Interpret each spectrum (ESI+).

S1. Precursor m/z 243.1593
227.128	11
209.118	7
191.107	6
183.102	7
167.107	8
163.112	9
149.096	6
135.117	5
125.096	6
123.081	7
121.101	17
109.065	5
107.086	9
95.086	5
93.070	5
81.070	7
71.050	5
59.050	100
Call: Ion formula C13H23O4+; adduct and structure open. Retention 2.7 min.
Peak assignments: m/z 59.050 C3H7O+; m/z 71.050 C4H7O+; m/z 81.070 C6H9+; m/z 93.070 C7H9+; m/z 95.086 C7H11+; m/z 107.086 C8H11+; m/z 109.065 C7H9O+; m/z 121.101 C9H13+; m/z 123.081 C8H11O+; m/z 125.096 C8H13O+; m/z 135.117 C10H15+; m/z 149.096 C10H13O+ (C3H10O3 lost); m/z 163.112 C11H15O+ (C2H8O3 lost); m/z 167.107 C10H15O2+ (C3H8O2 lost); m/z 183.102 C10H15O3+ (C3H8O lost); m/z 191.107 C12H15O2+ (CH8O2 lost); m/z 209.118 C12H17O3+ (CH6O lost); m/z 227.128 C12H19O4+ (CH4 lost)

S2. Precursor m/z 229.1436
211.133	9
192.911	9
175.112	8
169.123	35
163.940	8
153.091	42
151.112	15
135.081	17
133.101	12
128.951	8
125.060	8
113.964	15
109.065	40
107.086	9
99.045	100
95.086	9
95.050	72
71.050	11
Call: Ion formula C12H21O4+; adduct and structure open. Retention 2.3 min.
Peak assignments: m/z 71.050 C4H7O+; m/z 95.050 C6H7O+; m/z 95.086 C7H11+; m/z 99.045 C5H7O2+; m/z 107.086 C8H11+; m/z 109.065 C7H9O+; m/z 125.060 C7H9O2+; m/z 133.101 C10H13+ (C2H8O4 lost); m/z 135.081 C9H11O+ (C3H10O3 lost); m/z 151.112 C10H15O+ (C2H6O3 lost); m/z 153.091 C9H13O2+ (C3H8O2 lost); m/z 169.123 C10H17O2+ (C2H4O2 lost); m/z 175.112 C12H15O+ (3 H2O lost); m/z 211.133 C12H19O3+ (H2O lost)

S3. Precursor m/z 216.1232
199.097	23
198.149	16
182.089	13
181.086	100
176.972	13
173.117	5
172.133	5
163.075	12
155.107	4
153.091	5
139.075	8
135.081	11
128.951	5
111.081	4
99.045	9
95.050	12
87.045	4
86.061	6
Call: Ion formula C10H18NO4+; adduct and structure open. Retention 2.2 min.
Peak assignments: m/z 87.045 C4H7O2+; m/z 95.050 C6H7O+; m/z 99.045 C5H7O2+; m/z 111.081 C7H11O+; m/z 135.081 C9H11O+ (CH7NO3 lost); m/z 139.075 C8H11O2+ (C2H7NO2 lost); m/z 153.091 C9H13O2+ (CH5NO2 lost); m/z 163.075 C10H11O2+ (2 H2O + NH3 lost); m/z 172.133 C9H18NO2+ (CO2 lost); m/z 173.117 C9H17O3+ (HNCO lost); m/z 181.086 C10H13O3+ (H2O + NH3 lost); m/z 199.097 C10H15O4+ (NH3 lost)

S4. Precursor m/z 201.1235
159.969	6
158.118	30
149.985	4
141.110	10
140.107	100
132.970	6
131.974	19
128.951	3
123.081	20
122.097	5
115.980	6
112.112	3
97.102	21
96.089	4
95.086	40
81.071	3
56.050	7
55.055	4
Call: Ion formula C9H17N2O3+; adduct and structure open. Retention 2.1 min.
Peak assignments: m/z 55.055 C4H7+; m/z 56.050 C3H6N+; m/z 95.086 C7H11+; m/z 97.102 C7H13+; m/z 122.097 C8H12N+ (CH5NO3 lost); m/z 123.081 C8H11O+ (CH6N2O2 lost); m/z 140.107 C8H14NO+ (CH3NO2 lost); m/z 158.118 C8H16NO2+ (HNCO lost)

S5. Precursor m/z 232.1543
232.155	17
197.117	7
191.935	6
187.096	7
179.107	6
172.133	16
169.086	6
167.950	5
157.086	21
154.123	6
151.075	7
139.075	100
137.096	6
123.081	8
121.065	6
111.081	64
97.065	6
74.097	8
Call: Likely formula C11H18O4 ([M+NH4]+, ion C11H22NO4+). Retention 2.2 min.
Peak assignments: m/z 97.065 C6H9O+; m/z 111.081 C7H11O+; m/z 121.065 C8H9O+; m/z 123.081 C8H11O+; m/z 137.096 C9H13O+ (C2H9NO3 lost); m/z 139.075 C8H11O2+ (C3H11NO2 lost); m/z 151.075 C9H11O2+ (C2H11NO2 lost); m/z 154.123 C9H16NO+ (C2H6O3 lost); m/z 157.086 C8H13O3+ (C3H9NO lost); m/z 169.086 C9H13O3+ (C2H9NO lost); m/z 172.133 C9H18NO2+ (C2H4O2 lost); m/z 179.107 C11H15O2+ (2 H2O + NH3 lost); m/z 187.096 C9H15O4+ (C2H7N lost); m/z 197.117 C11H17O3+ (H2O + NH3 lost); m/z 232.155 C11H22NO4+ (precursor)

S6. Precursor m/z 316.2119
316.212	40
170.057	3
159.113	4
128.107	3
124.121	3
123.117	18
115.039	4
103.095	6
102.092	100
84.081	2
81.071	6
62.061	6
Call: Likely formula C16H29NO5 ([M+H]+, ion C16H30NO5+). Class: Fatty Acyls. Retention 2.1 min.
Peak assignments: m/z 62.061 C2H8NO+; m/z 81.071 C6H9+; m/z 102.092 C5H12NO+; m/z 123.117 C9H15+; m/z 316.212 C16H30NO5+ (precursor)
Candidates for C16H29NO5 [M+H]+, with the chance of each: 0.11 COC(=O)CCC(=O)OCCN1C(C)(C)CC(O)CC1(C)C; 0.03 CC1(C)CC(OC(=O)CCCC(=O)O)CC(C)(C)N1CCO (in silico); 0.03 COC(=O)CCC(=O)OC1CC(C)(C)N(CCO)C(C)(C)C1 (in silico); 0.83 something else

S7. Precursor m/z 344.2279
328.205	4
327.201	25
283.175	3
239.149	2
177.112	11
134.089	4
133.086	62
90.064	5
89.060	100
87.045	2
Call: [M+NH4]+ of C14H30O8: heptaethylene glycol, OCCOCCOCCOCCOCCOCCOCCO. Class: Organooxygen compounds. Retention 2.2 min.
Peak assignments: m/z 89.060 C4H9O2+ from *CCOCCO; m/z 133.086 C6H13O3+ from *CCOCCOCCO; m/z 177.112 C8H17O4+ from *CCOCCOCCOCCO; m/z 327.201 C14H31O8+ (NH3 lost)
Candidates for C14H30O8 [M+NH4]+, with the chance of each: 0.96 heptaethylene glycol, OCCOCCOCCOCCOCCOCCOCCO; 0.04 something else

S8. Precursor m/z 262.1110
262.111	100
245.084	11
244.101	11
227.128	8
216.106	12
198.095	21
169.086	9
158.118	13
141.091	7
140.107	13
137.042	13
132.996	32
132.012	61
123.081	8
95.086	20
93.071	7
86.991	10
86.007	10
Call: Likely formula C11H19NO4S ([M+H]+, ion C11H20NO4S+). Class: Carboxylic acids and derivatives. Retention 2.4 min.
Peak assignments: m/z 86.007 C3H4NS+; m/z 86.991 C3H3OS+; m/z 93.071 C7H9+; m/z 95.086 C7H11+; m/z 123.081 C8H11O+; m/z 132.012 C4H6NO2S+; m/z 132.996 C4H5O3S+; m/z 137.042 C8H9S+; m/z 140.107 C8H14NO+; m/z 141.091 C8H13O2+; m/z 158.118 C8H16NO2+; m/z 169.086 C9H13O3+ (C2H7NOS lost); m/z 198.095 C10H16NOS+ (CH2O2 + H2O lost); m/z 216.106 C10H18NO2S+ (CH2O2 lost); m/z 244.101 C11H18NO3S+ (H2O lost); m/z 245.084 C11H17O4S+ (NH3 lost); m/z 262.111 C11H20NO4S+ (precursor)
Candidates for C11H19NO4S [M+H]+, with the chance of each: 0.18 O=C(O)CCCCCCC1NC(C(=O)O)CS1 (in silico); 0.82 something else

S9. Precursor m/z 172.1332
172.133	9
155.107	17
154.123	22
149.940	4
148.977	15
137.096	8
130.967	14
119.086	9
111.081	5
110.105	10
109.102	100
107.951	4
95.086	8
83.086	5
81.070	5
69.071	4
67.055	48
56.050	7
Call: Ion formula C9H18NO2+; adduct and structure open. Retention 2.5 min.
Peak assignments: m/z 67.055 C5H7+; m/z 69.071 C5H9+; m/z 81.070 C6H9+ (C3H9NO2 lost); m/z 83.086 C6H11+ (C3H7NO2 lost); m/z 95.086 C7H11+ (C2H7NO2 lost); m/z 109.102 C8H13+ (CH5NO2 lost); m/z 111.081 C7H11O+ (C2H7NO lost); m/z 119.086 C9H11+ (2 H2O + NH3 lost); m/z 137.096 C9H13O+ (H2O + NH3 lost); m/z 154.123 C9H16NO+ (H2O lost); m/z 155.107 C9H15O2+ (NH3 lost); m/z 172.133 C9H18NO2+ (precursor)

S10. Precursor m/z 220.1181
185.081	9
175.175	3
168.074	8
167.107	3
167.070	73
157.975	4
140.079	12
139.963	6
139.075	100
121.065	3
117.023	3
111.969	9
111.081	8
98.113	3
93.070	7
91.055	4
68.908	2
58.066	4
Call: Likely formula C9H14O5 ([M+NH4]+, ion C9H18NO5+). Retention 2.0 min.
Peak assignments: m/z 93.070 C7H9+; m/z 111.081 C7H11O+; m/z 139.075 C8H11O2+ (CH7NO3 lost); m/z 167.070 C9H11O3+ (2 H2O + NH3 lost); m/z 185.081 C9H13O4+ (H2O + NH3 lost)
Candidates for C9H14O5 [M+NH4]+, with the chance of each: 0.11 4-oxononanedioic acid, O=C(O)CCCCC(=O)CCC(=O)O; 0.05 5-oxononanedioic acid, O=C(O)CCCC(=O)CCCC(=O)O; 0.84 something else

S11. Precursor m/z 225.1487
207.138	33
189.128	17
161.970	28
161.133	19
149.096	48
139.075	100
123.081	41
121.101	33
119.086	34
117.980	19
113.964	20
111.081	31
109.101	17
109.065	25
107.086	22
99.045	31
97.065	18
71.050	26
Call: Ion formula C13H21O3+; adduct and structure open. Retention 2.5 min.
Peak assignments: m/z 71.050 C4H7O+; m/z 97.065 C6H9O+; m/z 99.045 C5H7O2+; m/z 107.086 C8H11+; m/z 109.065 C7H9O+; m/z 109.101 C8H13+; m/z 111.081 C7H11O+; m/z 119.086 C9H11+; m/z 121.101 C9H13+; m/z 123.081 C8H11O+; m/z 139.075 C8H11O2+ (C5H10O lost); m/z 149.096 C10H13O+ (C3H8O2 lost); m/z 161.133 C12H17+ (CH2O2 + H2O lost); m/z 189.128 C13H17O+ (2 H2O lost); m/z 207.138 C13H19O2+ (H2O lost)

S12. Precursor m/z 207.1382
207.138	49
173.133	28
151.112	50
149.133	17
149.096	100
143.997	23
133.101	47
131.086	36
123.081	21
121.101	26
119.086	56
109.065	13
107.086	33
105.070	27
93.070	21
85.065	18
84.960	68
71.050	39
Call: Ion formula C13H19O2+; adduct and structure open. Retention 2.5 min.
Peak assignments: m/z 71.050 C4H7O+; m/z 85.065 C5H9O+; m/z 93.070 C7H9+; m/z 105.070 C8H9+; m/z 107.086 C8H11+; m/z 109.065 C7H9O+ (C6H10O lost); m/z 119.086 C9H11+ (C4H8O2 lost); m/z 121.101 C9H13+ (C4H6O2 lost); m/z 123.081 C8H11O+ (C5H8O lost); m/z 131.086 C10H11+ (C3H8O2 lost); m/z 133.101 C10H13+ (C3H6O2 lost); m/z 149.096 C10H13O+ (C3H6O lost); m/z 149.133 C11H17+ (C2H2O2 lost); m/z 151.112 C10H15O+ (C3H4O lost); m/z 207.138 C13H19O2+ (precursor)

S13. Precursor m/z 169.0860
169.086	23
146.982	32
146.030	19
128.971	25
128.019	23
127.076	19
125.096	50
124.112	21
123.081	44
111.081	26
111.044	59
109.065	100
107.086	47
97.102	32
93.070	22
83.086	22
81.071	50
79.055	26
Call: Ion formula C9H13O3+; adduct and structure open. Retention 2.4 min.
Peak assignments: m/z 79.055 C6H7+ (C3H6O3 lost); m/z 81.071 C6H9+ (C3H4O3 lost); m/z 83.086 C6H11+ (C3H2O3 lost); m/z 93.070 C7H9+ (C2H4O3 lost); m/z 97.102 C7H13+ (C2O3 lost); m/z 107.086 C8H11+ (CH2O3 lost); m/z 109.065 C7H9O+ (C2H4O2 lost); m/z 111.044 C6H7O2+ (C3H6O lost); m/z 111.081 C7H11O+ (C2H2O2 lost); m/z 123.081 C8H11O+ (CH2O2 lost); m/z 125.096 C8H13O+ (CO2 lost); m/z 127.076 C7H11O2+ (C2H2O lost); m/z 169.086 C9H13O3+ (precursor)

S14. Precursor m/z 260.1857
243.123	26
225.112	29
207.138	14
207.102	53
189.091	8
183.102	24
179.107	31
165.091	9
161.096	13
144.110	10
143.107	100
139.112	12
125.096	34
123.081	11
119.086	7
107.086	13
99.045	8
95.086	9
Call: Likely formula C13H22O4 ([M+NH4]+, ion C13H26NO4+). Retention 2.8 min.
Peak assignments: m/z 95.086 C7H11+; m/z 99.045 C5H7O2+; m/z 107.086 C8H11+; m/z 119.086 C9H11+; m/z 123.081 C8H11O+; m/z 125.096 C8H13O+; m/z 139.112 C9H15O+; m/z 143.107 C8H15O2+; m/z 161.096 C11H13O+ (C2H13NO3 lost); m/z 165.091 C10H13O2+ (C3H13NO2 lost); m/z 179.107 C11H15O2+ (C2H11NO2 lost); m/z 183.102 C10H15O3+ (C3H11NO lost); m/z 207.138 C13H19O2+ (2 H2O + NH3 lost)

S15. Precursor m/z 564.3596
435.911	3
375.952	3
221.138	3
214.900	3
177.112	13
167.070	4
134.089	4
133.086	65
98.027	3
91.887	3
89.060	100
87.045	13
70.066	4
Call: Level 3: C24H50O13 | [M+NH4]+ | dodecaethylene glycol or isomer | OCCOCCOCCOCCOCCOCCOCCOCCOCCOCCOCCOCCO. Compound class: Organooxygen compounds. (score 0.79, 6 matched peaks). Retention 2.7 min.
Peak assignments: m/z 87.045 C4H7O2+; m/z 89.060 C4H9O2+; m/z 133.086 C6H13O3+; m/z 177.112 C8H17O4+

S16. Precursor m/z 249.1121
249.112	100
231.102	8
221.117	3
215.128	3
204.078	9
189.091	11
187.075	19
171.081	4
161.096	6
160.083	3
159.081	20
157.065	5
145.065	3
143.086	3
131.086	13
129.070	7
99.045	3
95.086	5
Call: Ion formula C14H17O4+; adduct and structure open. Retention 2.7 min.
Peak assignments: m/z 95.086 C7H11+; m/z 99.045 C5H7O2+; m/z 129.070 C10H9+; m/z 131.086 C10H11+; m/z 143.086 C11H11+; m/z 145.065 C10H9O+; m/z 157.065 C11H9O+ (C3H8O3 lost); m/z 159.081 C11H11O+ (C3H6O3 lost); m/z 161.096 C11H13O+ (C3H4O3 lost); m/z 171.081 C12H11O+ (C2H6O3 lost); m/z 187.075 C12H11O2+ (C2H6O2 lost); m/z 189.091 C12H13O2+ (C2H4O2 lost); m/z 204.078 C12H12O3+•; m/z 221.117 C13H17O3+ (CO lost); m/z 231.102 C14H15O3+ (H2O lost); m/z 249.112 C14H17O4+ (precursor)

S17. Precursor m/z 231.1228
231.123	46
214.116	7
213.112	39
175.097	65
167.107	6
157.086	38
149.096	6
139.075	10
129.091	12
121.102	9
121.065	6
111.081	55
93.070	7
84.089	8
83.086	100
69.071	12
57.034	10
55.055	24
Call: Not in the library, but it fragments like Suberyl glycine (O=C(O)CCCCCCC(=O)NCC(=O)O) offset by -0.9952 = +CH -N. Ion C11H19O5+, neutral C11H18O5. The link is tentative. Retention 2.6 min.
Peak assignments: m/z 55.055 C4H7+; m/z 69.071 C5H9+; m/z 83.086 C6H11+; m/z 93.070 C7H9+; m/z 111.081 C7H11O+; m/z 121.065 C8H9O+; m/z 129.091 C7H13O2+; m/z 139.075 C8H11O2+ (C3H8O3 lost); m/z 149.096 C10H13O+ (CH6O4 lost); m/z 157.086 C8H13O3+ (C3H6O2 lost); m/z 167.107 C10H15O2+ (CH2O2 + H2O lost); m/z 175.097 C8H15O4+ (C3H4O lost); m/z 213.112 C11H17O4+ (H2O lost); m/z 231.123 C11H19O5+ (precursor)

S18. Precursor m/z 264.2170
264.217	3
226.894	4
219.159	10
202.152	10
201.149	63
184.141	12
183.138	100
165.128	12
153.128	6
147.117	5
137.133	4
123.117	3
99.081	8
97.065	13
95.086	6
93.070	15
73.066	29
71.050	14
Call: Ion formula C13H30NO4+; adduct and structure open. Retention 2.3 min.
Peak assignments: m/z 71.050 C4H7O+; m/z 73.066 C4H9O+; m/z 93.070 C7H9+; m/z 95.086 C7H11+; m/z 97.065 C6H9O+; m/z 99.081 C6H11O+; m/z 137.133 C10H17+; m/z 147.117 C11H15+; m/z 153.128 C10H17O+; m/z 165.128 C11H17O+ (C2H13NO3 lost); m/z 183.138 C11H19O2+ (C2H11NO2 lost); m/z 201.149 C11H21O3+ (C2H9NO lost); m/z 219.159 C11H23O4+ (C2H7N lost); m/z 264.217 C13H30NO4+ (precursor)

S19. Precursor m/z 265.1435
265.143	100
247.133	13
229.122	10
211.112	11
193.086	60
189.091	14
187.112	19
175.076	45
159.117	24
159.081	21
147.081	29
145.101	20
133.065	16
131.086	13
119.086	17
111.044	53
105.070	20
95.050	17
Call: Ion formula C15H21O4+; adduct and structure open. Retention 2.5 min.
Peak assignments: m/z 95.050 C6H7O+; m/z 105.070 C8H9+; m/z 111.044 C6H7O2+; m/z 119.086 C9H11+; m/z 131.086 C10H11+; m/z 133.065 C9H9O+; m/z 145.101 C11H13+; m/z 147.081 C10H11O+; m/z 159.081 C11H11O+; m/z 159.117 C12H15+; m/z 175.076 C11H11O2+ (C4H10O2 lost); m/z 187.112 C13H15O+ (C2H6O3 lost); m/z 189.091 C12H13O2+ (C3H8O2 lost); m/z 193.086 C11H13O3+ (C4H8O lost); m/z 211.112 C15H15O+ (3 H2O lost); m/z 229.122 C15H17O2+ (2 H2O lost); m/z 247.133 C15H19O3+ (H2O lost); m/z 265.143 C15H21O4+ (precursor)

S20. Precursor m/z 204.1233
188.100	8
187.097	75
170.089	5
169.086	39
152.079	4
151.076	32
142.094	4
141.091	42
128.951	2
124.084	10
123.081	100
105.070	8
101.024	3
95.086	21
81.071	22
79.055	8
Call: Ion formula C9H18NO4+; adduct and structure open. Retention 2.4 min.
Peak assignments: m/z 79.055 C6H7+; m/z 81.071 C6H9+; m/z 95.086 C7H11+; m/z 105.070 C8H9+ (CH9NO4 lost); m/z 123.081 C8H11O+ (CH7NO3 lost); m/z 141.091 C8H13O2+ (CH5NO2 lost); m/z 151.076 C9H11O2+ (2 H2O + NH3 lost); m/z 169.086 C9H13O3+ (H2O + NH3 lost); m/z 187.097 C9H15O4+ (NH3 lost)

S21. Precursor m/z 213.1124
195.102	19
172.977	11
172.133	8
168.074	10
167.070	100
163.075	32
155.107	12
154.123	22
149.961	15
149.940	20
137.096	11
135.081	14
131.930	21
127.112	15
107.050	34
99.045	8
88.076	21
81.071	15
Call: Likely formula C11H16O4 ([M+H]+, ion C11H17O4+). Class: Phenols. Retention 2.2 min.
Peak assignments: m/z 81.071 C6H9+; m/z 99.045 C5H7O2+; m/z 107.050 C7H7O+; m/z 127.112 C8H15O+ (C3H2O3 lost); m/z 135.081 C9H11O+ (C2H6O3 lost); m/z 137.096 C9H13O+ (C2H4O3 lost); m/z 155.107 C9H15O2+ (C2H2O2 lost); m/z 163.075 C10H11O2+ (CH6O2 lost); m/z 167.070 C9H11O3+ (C2H6O lost); m/z 195.102 C11H15O3+ (H2O lost)

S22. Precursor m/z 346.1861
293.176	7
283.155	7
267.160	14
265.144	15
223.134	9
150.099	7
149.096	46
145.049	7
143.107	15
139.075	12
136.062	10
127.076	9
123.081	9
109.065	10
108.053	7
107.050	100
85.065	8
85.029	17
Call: Likely formula C16H24O7 ([M+NH4]+, ion C16H28NO7+). Retention 2.5 min.
Peak assignments: m/z 85.029 C4H5O2+; m/z 85.065 C5H9O+; m/z 107.050 C7H7O+; m/z 109.065 C7H9O+; m/z 123.081 C8H11O+; m/z 127.076 C7H11O2+; m/z 139.075 C8H11O2+; m/z 143.107 C8H15O2+; m/z 145.049 C6H9O4+; m/z 149.096 C10H13O+; m/z 223.134 C13H19O3+; m/z 265.144 C15H21O4+ (CH7NO3 lost); m/z 267.160 C15H23O4+ (CH5NO3 lost); m/z 283.155 C15H23O5+ (CH5NO2 lost)
Candidates for C16H24O7 [M+NH4]+, with the chance of each: 0.47 Rhododendrin, CC(CCc1ccc(O)cc1)OC1OC(CO)C(O)C(O)C1O; 0.20 CC(O)CCc1ccc(OC2OC(CO)C(O)C(O)C2O)cc1; 0.33 something else

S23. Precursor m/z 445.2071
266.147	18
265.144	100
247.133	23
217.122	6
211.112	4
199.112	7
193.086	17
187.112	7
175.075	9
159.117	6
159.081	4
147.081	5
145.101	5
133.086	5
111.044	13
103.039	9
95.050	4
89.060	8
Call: C21H32O10, [M+H]+: C1(O)C(CO)OC(OC2CC3(C)COC(C)(C2)C3(O)C=CC(C)=CC(=O)O)C(O)C1O or an isomer (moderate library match). Belongs to Prenol lipids. Retention 2.5 min.
Peak assignments: m/z 95.050 C6H7O+; m/z 111.044 C6H7O2+; m/z 145.101 C11H13+; m/z 147.081 C10H11O+; m/z 159.081 C11H11O+; m/z 159.117 C12H15+; m/z 175.075 C11H11O2+; m/z 187.112 C13H15O+; m/z 193.086 C11H13O3+; m/z 199.112 C14H15O+; m/z 211.112 C15H15O+; m/z 217.122 C14H17O2+; m/z 247.133 C15H19O3+; m/z 265.144 C15H21O4+

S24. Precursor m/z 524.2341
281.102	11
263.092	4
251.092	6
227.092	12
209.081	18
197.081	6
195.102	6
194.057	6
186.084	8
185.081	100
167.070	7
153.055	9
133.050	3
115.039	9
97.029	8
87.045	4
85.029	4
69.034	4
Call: Likely formula C22H34O13 ([M+NH4]+, ion C22H38NO13+). Retention 2.2 min.
Peak assignments: m/z 69.034 C4H5O+; m/z 97.029 C5H5O2+; m/z 115.039 C5H7O3+; m/z 153.055 C8H9O3+; m/z 167.070 C9H11O3+; m/z 185.081 C9H13O4+; m/z 195.102 C11H15O3+; m/z 197.081 C10H13O4+; m/z 209.081 C11H13O4+; m/z 227.092 C11H15O5+; m/z 251.092 C13H15O5+; m/z 281.102 C14H17O6+

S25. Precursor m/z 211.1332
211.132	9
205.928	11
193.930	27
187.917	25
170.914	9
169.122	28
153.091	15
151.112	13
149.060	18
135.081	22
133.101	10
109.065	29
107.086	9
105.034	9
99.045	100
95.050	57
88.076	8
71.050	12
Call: Ion formula C12H19O3+; adduct and structure open. Retention 2.1 min.
Peak assignments: m/z 71.050 C4H7O+; m/z 95.050 C6H7O+; m/z 99.045 C5H7O2+; m/z 105.034 C7H5O+; m/z 107.086 C8H11+; m/z 109.065 C7H9O+; m/z 133.101 C10H13+ (C2H6O3 lost); m/z 135.081 C9H11O+ (C3H8O2 lost); m/z 149.060 C9H9O2+ (C3H10O lost); m/z 151.112 C10H15O+ (C2H4O2 lost); m/z 153.091 C9H13O2+ (C3H6O lost); m/z 169.122 C10H17O2+ (C2H2O lost); m/z 211.132 C12H19O3+ (precursor)

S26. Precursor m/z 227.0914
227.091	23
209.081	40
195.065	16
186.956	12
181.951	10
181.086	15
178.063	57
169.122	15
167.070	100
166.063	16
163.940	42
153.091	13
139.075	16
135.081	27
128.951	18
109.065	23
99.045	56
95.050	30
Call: Likely formula C11H14O5 ([M+H]+, ion C11H15O5+). Retention 2.2 min.
Peak assignments: m/z 95.050 C6H7O+; m/z 99.045 C5H7O2+; m/z 109.065 C7H9O+; m/z 135.081 C9H11O+ (C2H4O4 lost); m/z 139.075 C8H11O2+ (C3H4O3 lost); m/z 153.091 C9H13O2+ (C2H2O3 lost); m/z 166.063 C9H10O3+•; m/z 167.070 C9H11O3+ (C2H4O2 lost); m/z 178.063 C10H10O3+•; m/z 181.086 C10H13O3+ (CH2O2 lost); m/z 195.065 C10H11O4+ (CH4O lost); m/z 209.081 C11H13O4+ (H2O lost); m/z 227.091 C11H15O5+ (precursor)

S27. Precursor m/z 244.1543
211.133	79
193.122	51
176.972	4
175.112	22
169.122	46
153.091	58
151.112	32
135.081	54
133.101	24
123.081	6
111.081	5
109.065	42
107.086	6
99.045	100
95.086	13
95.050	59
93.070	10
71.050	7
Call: Ion formula C12H22NO4+; adduct and structure open. Retention 2.2 min.
Peak assignments: m/z 71.050 C4H7O+; m/z 93.070 C7H9+; m/z 95.050 C6H7O+; m/z 95.086 C7H11+; m/z 99.045 C5H7O2+; m/z 107.086 C8H11+; m/z 109.065 C7H9O+; m/z 111.081 C7H11O+; m/z 123.081 C8H11O+; m/z 133.101 C10H13+; m/z 135.081 C9H11O+; m/z 151.112 C10H15O+ (C2H7NO3 lost); m/z 153.091 C9H13O2+ (C3H9NO2 lost); m/z 169.122 C10H17O2+ (C2H5NO2 lost)

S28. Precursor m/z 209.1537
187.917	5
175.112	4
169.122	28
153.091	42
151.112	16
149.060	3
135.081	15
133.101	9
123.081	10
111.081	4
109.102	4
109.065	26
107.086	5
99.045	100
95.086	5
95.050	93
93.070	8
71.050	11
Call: Ion formula C13H21O2+; adduct and structure open. Retention 2.3 min.
Peak assignments: m/z 71.050 C4H7O+; m/z 93.070 C7H9+; m/z 95.050 C6H7O+; m/z 95.086 C7H11+; m/z 99.045 C5H7O2+; m/z 107.086 C8H11+; m/z 109.065 C7H9O+; m/z 111.081 C7H11O+ (C6H10O lost); m/z 123.081 C8H11O+ (C5H10O lost); m/z 133.101 C10H13+ (C3H8O2 lost); m/z 135.081 C9H11O+ (C4H10O lost); m/z 151.112 C10H15O+ (C3H6O lost); m/z 153.091 C9H13O2+ (C4H8 lost); m/z 169.122 C10H17O2+ (C3H4 lost)

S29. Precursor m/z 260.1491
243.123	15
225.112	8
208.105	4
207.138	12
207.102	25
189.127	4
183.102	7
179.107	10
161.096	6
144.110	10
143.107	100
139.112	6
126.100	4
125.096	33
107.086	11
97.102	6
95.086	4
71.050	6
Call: Ion formula C12H22NO5+; adduct and structure open. Retention 2.8 min.
Peak assignments: m/z 71.050 C4H7O+; m/z 97.102 C7H13+; m/z 107.086 C8H11+; m/z 125.096 C8H13O+; m/z 139.112 C9H15O+; m/z 143.107 C8H15O2+; m/z 161.096 C11H13O+ (CH9NO4 lost); m/z 179.107 C11H15O2+ (CH7NO3 lost); m/z 183.102 C10H15O3+ (C2H7NO2 lost); m/z 207.102 C12H15O3+ (2 H2O + NH3 lost); m/z 225.112 C12H17O4+ (H2O + NH3 lost); m/z 243.123 C12H19O5+ (NH3 lost)

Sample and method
Species: Homo sapiens
Mass spectrometer: Q Exactive
Study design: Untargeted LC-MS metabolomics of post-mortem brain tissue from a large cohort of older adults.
Material: brain tissue
Project: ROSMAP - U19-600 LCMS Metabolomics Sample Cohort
